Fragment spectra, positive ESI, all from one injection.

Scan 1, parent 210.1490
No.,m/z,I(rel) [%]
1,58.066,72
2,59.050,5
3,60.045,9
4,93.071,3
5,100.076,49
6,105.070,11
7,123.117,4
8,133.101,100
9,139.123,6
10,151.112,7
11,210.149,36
Composition C12H20NO2+; not identified further. (p = 0.99). RT 506 s.
Annotated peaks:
  58.066 C3H8N+ (loss of C9H12O2)
  59.050 C3H7O+ (loss of C9H13NO)
  60.045 C2H6NO+ (loss of C10H14O)
  100.076 C5H10NO+ (loss of C7H10O)
  105.070 C8H9+ (loss of C4H11NO2)
  123.117 C9H15+ (loss of C3H5NO2)
  133.101 C10H13+ (loss of C2H7NO2)
  151.112 C10H15O+ (loss of C2H5NO)
  210.149 C12H20NO2+ precursor

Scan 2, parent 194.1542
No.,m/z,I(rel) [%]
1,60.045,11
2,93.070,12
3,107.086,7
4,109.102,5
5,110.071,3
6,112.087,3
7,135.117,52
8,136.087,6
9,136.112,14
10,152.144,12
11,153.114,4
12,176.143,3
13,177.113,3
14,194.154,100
C12H20NO+; most likely C12H19NO as [M+H]+. No structure assigned. (p = 0.84). RT 506 s.
Possible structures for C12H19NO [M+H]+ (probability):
  N-(1-adamantyl)acetamide, CC(=O)NC12CC3CC(CC(C3)C1)C2, p=6%
  N-(4,7,7-trimethyl-3-bicyclo[4.1.0]hept-4-enyl)acetamide, CC(=O)NC1CC2C(C=C1C)C2(C)C, p=4%
  not listed, p=90%
Annotated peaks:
  60.045 C2H6NO+ (loss of C10H14)
  93.070 C7H9+ (loss of C5H11NO)
  107.086 C8H11+ (loss of C4H9NO)
  109.102 C8H13+ (loss of C4H7NO)
  135.117 C10H15+ (loss of C2H5NO)
  136.112 C9H14N+ (loss of C3H6O)
  152.144 C10H18N+ (loss of C2H2O)
  176.143 C12H18N+ (loss of H2O)
  194.154 C12H20NO+ precursor

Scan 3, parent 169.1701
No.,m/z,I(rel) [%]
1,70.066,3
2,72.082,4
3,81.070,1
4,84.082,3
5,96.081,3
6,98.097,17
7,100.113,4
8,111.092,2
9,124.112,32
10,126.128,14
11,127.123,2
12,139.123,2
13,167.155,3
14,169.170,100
C10H21N2+; most likely C10H20N2 as [M+H]+. No structure assigned. (p = 0.89). RT 508 s.
Annotated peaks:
  70.066 C4H8N+ (loss of C6H13N)
  72.082 C4H10N+ (loss of C6H11N)
  84.082 C5H10N+ (loss of C5H11N)
  96.081 C6H10N+ (loss of C4H11N)
  98.097 C6H12N+ (loss of C4H9N)
  100.113 C6H14N+ (loss of C4H7N)
  111.092 C6H11N2+ (loss of C4H10)
  124.112 C8H14N+ (loss of C2H7N)
  126.128 C8H16N+ (loss of C2H5N)
  127.123 C7H15N2+ (loss of C3H6)
  139.123 C8H15N2+ (loss of C2H6)
  169.170 C10H21N2+ precursor

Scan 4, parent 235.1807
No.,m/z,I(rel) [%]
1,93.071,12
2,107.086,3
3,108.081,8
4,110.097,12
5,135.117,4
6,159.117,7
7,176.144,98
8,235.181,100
Best ion formula, uncertain: C14H23N2O+. (p = 0.83). RT 509 s.
Annotated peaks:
  93.071 C7H9+ (loss of C7H14N2O)
  108.081 C7H10N+ (loss of C7H13NO)
  110.097 C7H12N+ (loss of C7H11NO)
  135.117 C10H15+ (loss of C4H8N2O)
  159.117 C12H15+ (loss of C2H8N2O)
  176.144 C12H18N+ (loss of C2H5NO)
  235.181 C14H23N2O+ precursor

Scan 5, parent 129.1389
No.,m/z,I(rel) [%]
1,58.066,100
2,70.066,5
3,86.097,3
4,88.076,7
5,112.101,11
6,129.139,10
C7H17N2+; most likely C7H16N2 as [M+H]+. No structure assigned. (p = 0.93). RT 510 s.
Annotated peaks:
  58.066 C3H8N+ (loss of C4H9N)
  70.066 C4H8N+ (loss of C3H9N)
  129.139 C7H17N2+ precursor

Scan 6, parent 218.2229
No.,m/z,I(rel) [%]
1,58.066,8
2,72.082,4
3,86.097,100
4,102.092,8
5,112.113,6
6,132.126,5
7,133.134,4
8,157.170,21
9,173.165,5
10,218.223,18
C11H28N3O+; most likely C11H27N3O as [M+H]+. No structure assigned. Class: Organonitrogen compounds. (p = 0.91). RT 514 s.
Annotated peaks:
  58.066 C3H8N+ (loss of C8H20N2O)
  86.097 C5H12N+ (loss of C6H16N2O)
  102.092 C5H12NO+ (loss of C6H16N2)
  112.113 C7H14N+ (loss of C4H14N2O)
  133.134 C6H17N2O+ (loss of C5H11N)
  157.170 C9H21N2+ (loss of C2H7NO)
  173.165 C9H21N2O+ (loss of C2H7N)
  218.223 C11H28N3O+ precursor

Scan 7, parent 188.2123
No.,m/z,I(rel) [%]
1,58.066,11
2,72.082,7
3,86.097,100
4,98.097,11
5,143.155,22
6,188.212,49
Composition C10H26N3+; not identified further. Class: Organonitrogen compounds. (p = 1.00). RT 515 s.
Annotated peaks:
  58.066 C3H8N+ (loss of C7H18N2)
  72.082 C4H10N+ (loss of C6H16N2)
  86.097 C5H12N+ (loss of C5H14N2)
  98.097 C6H12N+ (loss of C4H14N2)
  143.155 C8H19N2+ (loss of C2H7N)
  188.212 C10H26N3+ precursor

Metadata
Organism or sample type: Mallotus paniculatus
Acquired on: Q Exactive
Study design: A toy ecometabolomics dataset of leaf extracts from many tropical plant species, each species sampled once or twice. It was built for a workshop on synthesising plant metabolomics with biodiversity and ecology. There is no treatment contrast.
Extract: ethyl acetate (100%)
Method: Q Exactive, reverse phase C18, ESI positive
Material: leaves
Dataset: sdiv ecometabolomics toydataset
